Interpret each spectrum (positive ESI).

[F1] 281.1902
abundant: 281.1905 [C20H25O+ precursor]
less abundant: 81.0702 [C6H9+]	95.0857 [C7H11+ (loss of C13H14O)]	105.0701 [C8H9+ (loss of C12H16O)]	119.0857 [C9H11+ (loss of C11H14O)]	143.0858 [C11H11+ (loss of C9H14O)]	145.1014	147.1170 [C11H15+ (loss of C9H10O)]	155.0858 [C12H11+ (loss of C8H14O)]	157.1015 [C12H13+ (loss of C8H12O)]	159.1172 [C12H15+ (loss of C8H10O)]	169.1014 [C13H13+ (loss of C7H12O)]	171.1172 [C13H15+ (loss of C7H10O)]	183.1171 [C14H15+ (loss of C6H10O)]	195.1171 [C15H15+ (loss of C5H10O)]	197.0965 [C14H13O+ (loss of C6H12)]	197.1328 [C15H17+ (loss of C5H8O)]	207.1176 [C16H15+ (loss of C4H10O)]	211.1484 [C16H19+ (loss of C4H6O)]	221.1332 [C17H17+ (loss of C3H8O)]	225.1281 [C16H17O+ (loss of C4H8)]	239.1436 [C17H19O+ (loss of C3H6)]	253.1954 [C19H25+ (loss of CO)]	263.1798 [C20H23+ (loss of H2O)]
low abundance: 93.0701 [C7H9+ (loss of C13H16O)]	107.0857 [C8H11+ (loss of C12H14O)]	109.1014 [C8H13+ (loss of C12H12O)]	121.1014 [C9H13+ (loss of C11H12O)]	131.0857	133.1013 [C10H13+ (loss of C10H12O)]	181.1014 [C14H13+ (loss of C6H12O)]	183.0810 [C13H11O+ (loss of C7H14)]	193.1016 [C15H13+ (loss of C5H12O)]	211.1128 [C15H15O+ (loss of C5H10)]	223.1486 [C17H19+ (loss of C3H6O)]	249.1853
Composition C20H25O+; not identified further. (p = 1.00). tR 629 s.

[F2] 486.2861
abundant: 109.1014 [C8H13+]
less abundant: 81.0702 [C6H9+]	83.0494 [C5H7O+]	93.0700 [C7H9+]	95.0857 [C7H11+]	105.0702 [C8H9+]	107.0858 [C8H11+]	115.0756 [C6H11O2+]	119.0857 [C9H11+]	133.1014 [C10H13+]	143.0858 [C11H11+]	145.1014	157.1015 [C12H13+]	159.1171 [C12H15+]	169.1013 [C13H13+]	171.1171 [C13H15+]	183.1172 [C14H15+]	195.1173 [C15H15+]	197.1330 [C15H17+]	209.1334 [C16H17+]	239.1800 [C18H23+]	249.1645 [C19H21+]	251.1802 [C19H23+]	267.1747 [C19H23O+]	277.1591 [C20H21O+]	295.1696 [C20H23O2+ (loss of C8H17NO4)]	328.1555 [C19H22NO4+ (loss of C9H18O2)]	348.2328 [C24H30NO+ (loss of C4H10O5)]	376.2278 [C25H30NO2+ (loss of C3H10O4)]	394.2393 [C25H32NO3+ (loss of C3H8O3)]	408.2542 [C26H34NO3+ (loss of C2H6O3)]	426.2648 [C26H36NO4+ (loss of C2H4O2)]	436.2492 [C27H34NO4+ (loss of CH6O2)]	454.2590 [C27H36NO5+ (loss of CH4O)]	468.2749 [C28H38NO5+ (loss of H2O)]	486.2841 [C28H40NO6+ precursor]
Composition C28H40NO6+; not identified further. (p = 0.99). tR 630 s.

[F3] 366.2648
abundant: 197.1327 [C15H17+ (loss of C6H19NO4)]	215.1435	253.1953 [C19H25+ (loss of C2H11NO4)]	271.2057 [C19H27O+ (loss of C2H9NO3)]
less abundant: 81.0701 [C6H9+]	95.0856 [C7H11+]	105.0700 [C8H9+]	107.0857 [C8H11+]	109.1013 [C8H13+]	119.0856 [C9H11+]	131.0857	145.1014	147.1170 [C11H15+]	155.0857 [C12H11+]	157.1015 [C12H13+]	159.1171 [C12H15+]	161.1327 [C12H17+]	169.1013 [C13H13+ (loss of C8H23NO4)]	171.1171 [C13H15+ (loss of C8H21NO4)]	173.1327 [C13H17+ (loss of C8H19NO4)]	183.1171 [C14H15+ (loss of C7H21NO4)]	185.1327 [C14H17+ (loss of C7H19NO4)]	187.1483 [C14H19+ (loss of C7H17NO4)]	199.1484 [C15H19+ (loss of C6H17NO4)]	211.1484	213.1641	225.1280	241.1954 [C18H25+ (loss of C3H11NO4)]	243.2110 [C18H27+ (loss of C3H9NO4)]	257.1538	275.1642	281.1903 [C20H25O+ (loss of CH11NO3)]	289.2161 [C19H29O2+ (loss of C2H7NO2)]	299.2006 [C20H27O2+ (loss of CH9NO2)]	313.2161 [C21H29O2+ (loss of 2 H2O + NH3)]	331.2271 [C21H31O3+ (loss of H2O + NH3)]
C21H36NO4+; most likely C21H32O4 as [M+NH4]+. No structure assigned. (p = 0.95). tR 630 s.

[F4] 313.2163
abundant: 109.1014 [C8H13+]	143.0858 [C11H11+ (loss of C10H18O2)]	169.1015 [C13H13+ (loss of C8H16O2)]	171.1171 [C13H15+ (loss of C8H14O2)]	183.1172 [C14H15+ (loss of C7H14O2)]	185.1329 [C14H17+ (loss of C7H12O2)]	197.1328 [C15H17+ (loss of C6H12O2)]	253.1955 [C19H25+ (loss of C2H4O2)]	281.1898 [C20H25O+ (loss of CH4O)]	313.2154 [C21H29O2+ precursor]
less abundant: 81.0702 [C6H9+]	91.0543 [C7H7+]	93.0700 [C7H9+]	95.0856 [C7H11+]	105.0701 [C8H9+]	107.0857 [C8H11+]	119.0857 [C9H11+ (loss of C12H18O2)]	121.1013 [C9H13+ (loss of C12H16O2)]	131.0857	133.1014 [C10H13+ (loss of C11H16O2)]	145.1015	155.0857 [C12H11+ (loss of C9H18O2)]	157.1015 [C12H13+ (loss of C9H16O2)]	159.1171 [C12H15+ (loss of C9H14O2)]	195.1170 [C15H15+ (loss of C6H14O2)]	207.1173	209.1329 [C16H17+ (loss of C5H12O2)]	211.1127 [C15H15O+ (loss of C6H14O)]	211.1485 [C16H19+ (loss of C5H10O2)]	225.1281 [C16H17O+ (loss of C5H12O)]	225.1638 [C17H21+ (loss of C4H8O2)]	239.1799 [C18H23+ (loss of C3H6O2)]	263.1793 [C20H23+ (loss of CH6O2)]	267.1743 [C19H23O+ (loss of C2H6O)]	285.1854 [C19H25O2+ (loss of C2H4)]	295.2049
Composition C21H29O2+; not identified further. (p = 1.00). tR 631 s.

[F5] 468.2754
abundant: 115.0755 [C6H11O2+]	348.2329 [C24H30NO+ (loss of C4H8O4)]	376.2278 [C25H30NO2+ (loss of C3H8O3)]	408.2543 [C26H34NO3+ (loss of C2H4O2)]	436.2490 [C27H34NO4+ (loss of CH4O)]	468.2751 [C28H38NO5+ precursor]
less abundant: 195.1172 [C15H15+]	207.1174 [C16H15+]	249.1644 [C19H21+]	251.1804 [C19H23+]	252.1387 [C17H18NO+]	256.1698 [C17H22NO+]	277.1593 [C20H21O+ (loss of C8H17NO4)]	278.1545 [C19H20NO+ (loss of C9H18O4)]	290.1543 [C20H20NO+ (loss of C8H18O4)]	292.1700 [C20H22NO+ (loss of C8H16O4)]	294.1849 [C20H24NO+ (loss of C8H14O4)]	306.1852 [C21H24NO+ (loss of C7H14O4)]	320.2016 [C22H26NO+ (loss of C6H12O4)]	332.2010 [C23H26NO+ (loss of C5H12O4)]	332.2382 [C24H30N+ (loss of C4H8O5)]	380.2598 [C25H34NO2+ (loss of C3H4O3)]	394.2383 [C25H32NO3+ (loss of C3H6O2)]
low abundance: 89.0599	105.0701 [C8H9+]	157.1014 [C12H13+]	193.1014 [C15H13+]	250.1228 [C17H16NO+]	254.1541 [C17H20NO+]	268.1698 [C18H22NO+]	276.1389 [C19H18NO+ (loss of C9H20O4)]	296.1647 [C19H22NO2+ (loss of C9H16O3)]	320.1646 [C21H22NO2+ (loss of C7H16O3)]	330.2224 [C24H28N+ (loss of C4H10O5)]	358.2172 [C25H28NO+ (loss of C3H10O4)]	426.2647 [C26H36NO4+ (loss of C2H2O)]
Composition C28H38NO5+; not identified further. (p = 1.00). tR 635 s.

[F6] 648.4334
abundant: 117.0548 [C5H9O3+]
less abundant: 81.0703 [C6H9+]	87.0443 [C4H7O2+]	89.0600 [C4H9O2+]	93.0701 [C7H9+]	95.0856 [C7H11+]	105.0702 [C8H9+]	107.0859 [C8H11+]	109.1014 [C8H13+]	119.0859 [C9H11+]	121.0650 [C8H9O+]	121.1015 [C9H13+]	123.1171 [C9H15+]	133.1014 [C10H13+]	135.0807 [C9H11O+]	145.1017	147.0806 [C10H11O+]	149.0967 [C10H13O+]	157.1017 [C12H13+]	159.1171 [C12H15+]	161.0813 [C7H13O4+]	163.1121 [C11H15O+]	165.0914 [C10H13O2+]	171.1174 [C13H15+]	173.1330 [C13H17+]	179.1804 [C13H23+]	233.1898 [C16H25O+]	277.2163 [C18H29O2+]	648.4259 [C33H62NO11+ precursor]
low abundance: 95.0493 [C6H7O+]	109.0652 [C7H9O+]	131.0857	197.1331 [C15H17+]	197.1901 [C13H25O+]	199.1482 [C15H19+]	447.3463
C33H62NO11+; most likely C33H58O11 as [M+NH4]+. No structure assigned. (p = 0.93). tR 641 s.
Structure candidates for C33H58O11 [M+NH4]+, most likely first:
CCCCCCCCc1ccc(OCCOCCOCCOCCOCCOCCOCCOCCOCC(=O)OC)cc1, p=18%
CCCCCCCCc1ccc(OCCOCCOCCOCCOCCOCCOCCOCCOCCC(=O)O)cc1, p=5%
not listed, p=77%

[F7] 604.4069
abundant: 117.0549 [C5H9O3+]
less abundant: 121.0651 [C8H9O+]	161.0814 [C7H13O4+]	165.0916 [C10H13O2+]	233.1905 [C16H25O+]	277.2166 [C18H29O2+]	604.4147
low abundance: 81.0702	87.0443 [C4H7O2+]	89.0600 [C4H9O2+]	93.0699	95.0857	105.0700	109.1016	119.0855	131.0708	133.0864	133.1012	135.0810	145.0863	145.1019	147.0806 [C10H11O+]	149.0965	163.1125	167.1077	175.0974	191.1079	209.1187	321.2433	447.3526
C31H58NO10+; most likely C31H54O10 as [M+NH4]+. No structure assigned. Likely class: Benzene and substituted derivatives. (p = 0.96). tR 641 s.
Structure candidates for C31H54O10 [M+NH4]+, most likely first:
COC(=O)COCCOCCOCCOCCOCCOCCOCCOc1ccc(C(C)(C)CC(C)(C)C)cc1 (in silico), p=17%
CCCCCCCCc1ccc(OCCOCCOCCOCCOCCOCCOCCOCC(=O)OC)cc1, p=10%
not listed, p=73%

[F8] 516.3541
abundant: 117.0548 [C5H9O3+]
less abundant: 121.0650 [C8H9O+]	161.0813 [C7H13O4+]	165.0914 [C10H13O2+]	233.1904 [C16H25O+]	277.2164 [C18H29O2+]	516.3541 [C27H50NO8+ precursor]
low abundance: 87.0443 [C4H7O2+]	89.0599	131.0705	133.0862	135.0806	147.0806 [C10H11O+]	209.1175 [C12H17O3+]	241.1437	321.2426	387.2022 [C19H31O8+ (loss of C8H19N)]
C27H50NO8+; most likely C27H46O8 as [M+NH4]+. No structure assigned. Likely class: Benzene and substituted derivatives. (p = 1.00). tR 643 s.
Structure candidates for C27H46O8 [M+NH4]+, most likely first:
COC(=O)COCCOCCOCCOCCOCCOc1ccc(C(C)(C)CC(C)(C)C)cc1 (in silico), p=23%
not listed, p=77%

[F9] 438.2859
abundant: 107.0857 [C8H11+]	109.1014 [C8H13+]	159.1172 [C12H15+]	195.1171 [C15H15+]	251.1801	279.1744	297.1851	329.2118 [C21H29O3+ (loss of C3H11NO3)]	378.2438
less abundant: 81.0702 [C6H9+]	89.0599	93.0701 [C7H9+]	95.0857 [C7H11+]	97.1015 [C7H13+]	105.0701 [C8H9+]	111.1171 [C8H15+]	115.0754 [C6H11O2+]	119.0858 [C9H11+]	121.1013 [C9H13+]	131.0857	133.1014 [C10H13+]	143.0859 [C11H11+]	145.1013	157.1018 [C12H13+]	169.1015 [C13H13+]	171.1174 [C13H15+]	173.1329 [C13H17+]	183.1174 [C14H15+]	185.1329 [C14H17+]	197.1330 [C15H17+]	209.1334 [C16H17+]	237.1643 [C18H21+]	269.1899	311.2005 [C21H27O2+ (loss of C3H13NO4)]	389.2326 [C23H33O5+ (loss of CH7NO)]	420.3645
C24H40NO6+; most likely C24H36O6 as [M+NH4]+. No structure assigned. (p = 0.94). tR 644 s.

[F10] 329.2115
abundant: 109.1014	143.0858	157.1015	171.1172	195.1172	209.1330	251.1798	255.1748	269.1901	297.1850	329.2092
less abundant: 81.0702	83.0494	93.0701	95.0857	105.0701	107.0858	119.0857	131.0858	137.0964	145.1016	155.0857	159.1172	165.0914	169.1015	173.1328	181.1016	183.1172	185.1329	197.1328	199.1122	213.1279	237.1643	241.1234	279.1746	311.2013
No confident match or formula. tR 644 s.

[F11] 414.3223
abundant: 89.0599	121.0650 [C8H9O+]	165.0914 [C10H13O2+]	271.1544 [C14H23O5+ (loss of C9H21N)]
less abundant: 85.1015 [C6H13+]	93.0700 [C7H9+]	95.0858 [C7H11+]	109.1014 [C8H13+]	133.0862	147.0807 [C10H11O+]	177.1130	191.1799 [C14H23+]	209.1173 [C12H17O3+]	240.1389	291.2323	308.2010	350.2124	370.2387	382.2343	397.2964 [C23H41O5+ (loss of NH3)]
low abundance: 81.0702 [C6H9+]	91.0544 [C7H7+]	105.0702 [C8H9+]	107.0857 [C8H11+]	119.0859 [C9H11+]	131.0858	135.0808 [C9H11O+]	135.1171 [C10H15+]	145.1015	149.0963 [C10H13O+]	171.1172 [C13H15+]	183.1024 [C10H15O3+]	241.1592	247.2059	273.1861	396.3666
C23H44NO5+; most likely C23H40O5 as [M+NH4]+. No structure assigned. (p = 0.95). tR 645 s.
Structure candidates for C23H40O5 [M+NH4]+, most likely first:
CCCCCCC(C)(C)c1ccc(OCCOCCOCCOCCO)cc1, p=30%
not listed, p=70%

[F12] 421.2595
abundant: 83.0495 [C5H7O+]	231.1386 [C15H19O2+ (loss of C9H18O4)]	259.1333 [C16H19O3+ (loss of C8H18O3)]	291.1594 [C17H23O4+ (loss of C7H14O2)]	347.2228 [C21H31O4+ (loss of C3H6O2)]
less abundant: 171.1174 [C13H15+]	197.1330 [C15H17+]	199.1122 [C14H15O+]	213.1279 [C15H17O+]	217.1230 [C14H17O2+]	241.1228	245.1543 [C16H21O2+ (loss of C8H16O4)]	329.2118 [C21H29O3+ (loss of C3H8O3)]
low abundance: 81.0702	105.0702 [C8H9+]	109.1015 [C8H13+]	125.0964 [C8H13O+]	143.0860	145.1016	157.1016 [C12H13+]	161.0966	169.1017	173.0966 [C12H13O+]	175.1124	185.1330 [C14H17+]	189.1279 [C13H17O+]	203.1437 [C14H19O+]	215.1076 [C14H15O2+]	215.1433	229.1233 [C15H17O2+ (loss of C9H20O4)]	229.1587	273.1487 [C17H21O3+ (loss of C7H16O3)]	285.1851	297.1852	315.1961 [C20H27O3+ (loss of C4H10O3)]	317.2120
Composition C24H37O6+; not identified further. (p = 0.98). tR 645 s.

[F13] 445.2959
abundant: 81.0702 [C6H9+]	93.0701 [C7H9+]	95.0857 [C7H11+]	105.0701 [C8H9+]	107.0858 [C8H11+]	109.1014 [C8H13+]	119.0858 [C9H11+]	121.1014 [C9H13+]	131.0858	133.1015 [C10H13+]	145.1015	157.1016 [C12H13+]	159.1172 [C12H15+]	171.1171 [C13H15+]	199.1485 [C15H19+]	213.1643 [C16H21+]	223.1490 [C17H19+]	241.1593 [C17H21O+]	259.1698 [C17H23O2+ (loss of C10H18O3)]
less abundant: 91.0544 [C7H7+]	109.0651 [C7H9O+]	115.0756 [C6H11O2+]	135.1170 [C10H15+]	137.0963 [C9H13O+]	143.0858 [C11H11+]	149.0963 [C10H13O+]	161.0964 [C11H13O+]	175.1122 [C12H15O+]	185.1328 [C14H17+]	197.1329 [C15H17+]	203.1067 [C13H15O2+]	231.1747 [C16H23O+]	273.1858 [C18H25O2+ (loss of C9H16O3)]	381.2632 [C22H37O5+ (loss of C5H4)]	413.2919	445.3010
Best ion formula, uncertain: C27H41O5+. (p = 0.88). tR 645 s.

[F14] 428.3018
abundant: 117.0548 [C5H9O3+]
less abundant: 121.0650 [C8H9O+]	165.0914 [C10H13O2+]	299.1490 [C15H23O6+ (loss of C8H19N)]
low abundance: 87.0443 [C4H7O2+]	135.0807	147.0806	153.0913	161.0814	221.1178 [C13H17O3+]	233.1905 [C16H25O+ (loss of C7H17NO5)]	277.2165 [C18H29O2+ (loss of C5H13NO4)]	428.2994 [C23H42NO6+ precursor]
C23H42NO6+; most likely C23H38O6 as [M+NH4]+. No structure assigned. Likely class: Benzene and substituted derivatives. (p = 0.99). tR 646 s.
Structure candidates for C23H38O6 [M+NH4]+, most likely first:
COC(=O)COCCOCCOCCOc1ccc(C(C)(C)CC(C)(C)C)cc1 (in silico), p=20%
CCCCCCCCc1ccc(OCCOCCOCCOCC(=O)OC)cc1, p=4%
not listed, p=76%

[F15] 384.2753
abundant: 117.0548 [C5H9O3+]	255.1231 [C13H19O5+ (loss of C8H19N)]
less abundant: 149.0964 [C10H13O+]	177.0913 [C11H13O2+]
low abundance: 105.0701	121.0649 [C8H9O+]	133.0650 [C9H9O+]	135.0806	149.0601	165.0913
Composition C21H38NO5+; not identified further. Likely class: Benzene and substituted derivatives. (p = 1.00). tR 647 s.

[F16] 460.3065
abundant: 81.0702 [C6H9+]	109.1014 [C8H13+]	115.0756 [C6H11O2+]	378.2435 [C25H32NO2+ (loss of C2H10O3)]	410.2702 [C26H36NO3+ (loss of CH6O2)]	428.2811 [C26H38NO4+ (loss of CH4O)]	460.3037 [C27H42NO5+ precursor]
less abundant: 93.0701 [C7H9+]	95.0857 [C7H11+]	100.0759 [C5H10NO+]	105.0701 [C8H9+]	107.0858 [C8H11+]	112.0759 [C6H10NO+]	119.0857 [C9H11+]	131.0858	133.1014 [C10H13+]	140.0708 [C7H10NO2+]	143.0860 [C11H11+]	145.1015	147.1170 [C11H15+]	157.1014 [C12H13+]	159.1169 [C12H15+]	169.1017 [C13H13+]	171.1170 [C13H15+]	183.1170 [C14H15+]	185.1331 [C14H17+]	195.1176 [C15H15+]	197.1330 [C15H17+]	251.1799 [C19H23+]	269.1910 [C19H25O+ (loss of C8H17NO4)]	270.1499 [C17H20NO2+ (loss of C10H22O3)]	329.2127	334.2175	350.2479 [C24H32NO+ (loss of C3H10O4)]	396.2565	442.2959 [C27H40NO4+ (loss of H2O)]
Composition C27H42NO5+; not identified further. (p = 1.00). tR 649 s.

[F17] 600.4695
abundant: 89.0599 [C4H9O2+]	133.0862 [C6H13O3+]
less abundant: 85.1014 [C6H13+]	177.1125 [C8H17O4+]
low abundance: 83.0857	87.0443 [C4H7O2+]	97.1014 [C7H13+]	99.1171	105.0699	109.1013	111.1171	117.0912 [C6H13O2+]	131.0707	213.2217	221.1389	257.2477 [C16H33O2+]	301.2736 [C18H37O3+]	415.2549	447.3487	583.4426 [C30H63O10+ (loss of NH3)]	600.4656 [C30H66NO10+ precursor]
C30H66NO10+; most likely C30H62O10 as [M+NH4]+. No structure assigned. Likely class: Organooxygen compounds. (p = 0.96). tR 651 s.
Structure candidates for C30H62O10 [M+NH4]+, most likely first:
CCCCCCCCCCOCC(C)OCC(C)OCCOCCOCCOCCOCCOCCOCCO, p=51%
Polidocanol, CCCCCCCCCCCCOCCOCCOCCOCCOCCOCCOCCOCCOCCO, p=3%
not listed, p=46%

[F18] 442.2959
abundant: 112.0759 [C6H10NO+]	115.0756 [C6H11O2+]	378.2437 [C25H32NO2+ (loss of C2H8O2)]	410.2699 [C26H36NO3+ (loss of CH4O)]
less abundant: 84.0810 [C5H10N+]	105.0701 [C8H9+]	109.1014 [C8H13+]	131.0859	143.0859 [C11H11+]	145.1017	157.1015 [C12H13+]	159.1172 [C12H15+]	169.1015 [C13H13+]	171.1171 [C13H15+]	183.1174 [C14H15+]	195.1173 [C15H15+]	197.1327 [C15H17+]	239.1799 [C18H23+]	241.1955 [C18H25+]	251.1799 [C19H23+ (loss of C8H17NO4)]	253.1953 [C19H25+ (loss of C8H15NO4)]	279.1745 [C20H23O+ (loss of C7H17NO3)]	350.2487 [C24H32NO+ (loss of C3H8O3)]	382.2749 [C25H36NO2+ (loss of C2H4O2)]	442.2970 [C27H40NO4+ precursor]
low abundance: 81.0702 [C6H9+]	93.0700 [C7H9+]	95.0856 [C7H11+]	107.0858 [C8H11+]	117.0548 [C5H9O3+]	119.0859 [C9H11+]	155.0860 [C12H11+]	185.1329 [C14H17+]	209.1332 [C16H17+]	270.1494 [C17H20NO2+ (loss of C10H20O2)]	334.2548
Composition C27H40NO4+; not identified further. (p = 1.00) Co-elutes with F16, which gives this ion as a fragment: possibly formed in the source. tR 653 s.

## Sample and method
Source given for the study: environmental samples
Mass spectrometer: Q Exactive
Preparation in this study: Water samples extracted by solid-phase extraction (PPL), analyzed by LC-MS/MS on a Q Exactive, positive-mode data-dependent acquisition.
Setting: coral reef, Moorea
Material: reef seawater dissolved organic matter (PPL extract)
Extract: solid-phase extraction (PPL)
Dataset: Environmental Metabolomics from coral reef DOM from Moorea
